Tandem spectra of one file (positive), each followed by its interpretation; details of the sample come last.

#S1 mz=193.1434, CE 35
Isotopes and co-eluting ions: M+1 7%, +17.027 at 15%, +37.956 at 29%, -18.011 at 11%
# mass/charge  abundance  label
59.0495  100  C3H7O+
100.1338  4
174.9630  4
68.9840  4
157.0666  3
Result: Composition C9H21O4+; not identified further. Estimated probability 0.97. It comes off at 2.5 min.

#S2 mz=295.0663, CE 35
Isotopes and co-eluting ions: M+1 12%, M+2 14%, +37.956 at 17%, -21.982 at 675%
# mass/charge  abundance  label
159.0283  100  C5H4N4NaO+
194.0806  5
220.7852  5
87.0992  4
Result: Composition C10H8N8NaO2+; not identified further. Another ion of the same compound would help confirm this. Estimated probability 0.96. It comes off at 2.5 min.

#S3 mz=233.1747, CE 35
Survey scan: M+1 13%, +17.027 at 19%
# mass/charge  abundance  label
57.0339  100  C3H5O+
59.0496  47  C3H7O+
210.7731  10
199.0264  8
66.0265  6
Result: Composition C12H25O4+; not identified further. Estimated probability 0.97. It comes off at 2.6 min.
Structure candidates, most likely first: 3-[3-(3-prop-2-enoxypropoxy)propoxy]propan-1-ol, C=CCOCCCOCCCOCCCO as [M+H]+ (0.06); Tetrapropylene glycol, CC(O)COC(C)COC(C)COC(C)CO as [M+H-H2O]+ (0.05); CC=COC(C)COCC(C)OCC(C)O as [M+H]+ (in silico) (0.04); none of these (0.85)

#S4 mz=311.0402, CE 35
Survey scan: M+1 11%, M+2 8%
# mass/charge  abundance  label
175.0023  100  C5H4KN4O+
Result: Composition C10H8KN8O2+; not identified further. Another ion of the same compound would help confirm this. Estimated probability 0.96. It comes off at 2.6 min.

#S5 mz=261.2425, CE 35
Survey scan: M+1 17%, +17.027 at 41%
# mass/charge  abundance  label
59.0495  100  C3H7O+
112.8962  48
57.0703  41  C4H9+
103.0759  31  C5H11O2+
71.0859  26  C5H11+
85.1014  19  C6H13+
218.9170  6
110.9781  5
89.0361  5
78.9219  5
64.8919  5
100.1314  4
257.8735  4
247.0910  4
Result: Likely formula C15H32O3 ([M+H]+, ion C15H33O3+). Estimated probability 0.96. It comes off at 2.5 min.
Structure candidates for C15H32O3 [M+H]+, most likely first: 1-[2-(2-methoxyethoxy)ethoxy]decane, CCCCCCCCCCOCCOCCOC (0.45); none of these (0.55)

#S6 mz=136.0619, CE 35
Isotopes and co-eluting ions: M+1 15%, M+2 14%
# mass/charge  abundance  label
136.0624  100  precursor
119.0358  24  C5H3N4+
92.0246  5  C4H2N3+
94.0404  4  C4H4N3+
67.0293  3  C3H3N2+
53.0210  2
60.0493  2
132.9670  2
53.0509  2
53.0733  2
Result: Composition C5H6N5+; not identified further. Estimated probability 1.00. It comes off at 2.5 min.

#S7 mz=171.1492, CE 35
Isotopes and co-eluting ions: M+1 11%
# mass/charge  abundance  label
72.0448  100  C3H6NO+
89.0712  53  C3H9N2O+
171.1497  37  precursor
55.0545  28  C4H7+
83.0859  20  C6H11+
87.8737  18
118.1337  17
148.9802  16
66.9076  16
89.8744  16
159.0856  15
Result: Likely formula C9H18N2O ([M+H]+, ion C9H19N2O+). Estimated probability 0.94. It comes off at 2.6 min.
Structure candidates for C9H18N2O [M+H]+, most likely first: 3-Cyclohexyl-1,1-dimethylurea, CN(C)C(=O)NC1CCCCC1 (0.25); none of these (0.75)

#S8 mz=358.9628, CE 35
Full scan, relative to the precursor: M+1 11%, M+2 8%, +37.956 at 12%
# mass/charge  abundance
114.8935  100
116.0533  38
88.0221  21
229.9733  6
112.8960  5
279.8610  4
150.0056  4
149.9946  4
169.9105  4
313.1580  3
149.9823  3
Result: Unassigned. It comes off at 2.6 min.

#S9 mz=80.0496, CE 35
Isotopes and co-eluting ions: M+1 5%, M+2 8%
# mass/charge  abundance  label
80.0499  100  precursor
53.0390  8  C4H5+
63.9981  2
59.0750  1
Result: Composition C5H6N+; not identified further. May be an in-source fragment. Estimated probability 1.00. It comes off at 2.6 min.

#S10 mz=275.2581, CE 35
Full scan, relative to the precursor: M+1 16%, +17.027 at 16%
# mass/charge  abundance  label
59.0495  100  C3H7O+
71.0859  57  C5H11+
85.1016  41  C6H13+
57.0702  36  C4H9+
117.0914  6  C6H13O2+
138.0495  6
69.0703  4
83.0859  3
86.0350  2
140.1836  2
Result: Likely formula C16H34O3 ([M+H]+, ion C16H35O3+). Estimated probability 0.99. It comes off at 2.6 min.
Structure candidates for C16H34O3 [M+H]+, most likely first: 1-(1-decoxypropan-2-yloxy)propan-2-ol, CCCCCCCCCCOCC(C)OCC(C)O (0.11); CC(C)CCCC(C)CCOCC(C)OCC(C)O (in silico) (0.08); none of these (0.81)

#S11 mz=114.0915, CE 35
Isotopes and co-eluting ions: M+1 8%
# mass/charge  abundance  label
114.0919  100  precursor
79.0547  15  C6H7+
69.0703  10  C5H9+
96.0813  8  C6H10N+
55.0546  6  C4H7+
55.0181  3  C3H3O+
97.0651  2  C6H9O+
67.0545  2  C5H7+
95.0495  1
86.0970  1  C5H12N+
77.0391  1
81.0577  1
68.0497  1  C4H6N+
54.9917  1
Result: Composition C6H12NO+; not identified further. Estimated probability 1.00. It comes off at 2.6 min.

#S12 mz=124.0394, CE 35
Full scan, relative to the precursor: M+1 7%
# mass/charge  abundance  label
124.0399  100  precursor
80.0500  43  C5H6N+
96.0449  29  C5H6NO+
78.0341  9  C5H4N+
53.0389  5  C4H5+
68.0498  2  C4H6N+
104.0400  2
Result: nicotinic acid, C6H5NO2, [M+H]+, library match (level 2). SMILES O=C(O)c1cccnc1 Could also be Isonicotinic acid (O=C(O)c1ccncc1). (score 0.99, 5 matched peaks). It comes off at 2.6 min.

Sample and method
Species: Vibrio cholerae
Mass spectrometer: Thermo Fusion Orbitrap
This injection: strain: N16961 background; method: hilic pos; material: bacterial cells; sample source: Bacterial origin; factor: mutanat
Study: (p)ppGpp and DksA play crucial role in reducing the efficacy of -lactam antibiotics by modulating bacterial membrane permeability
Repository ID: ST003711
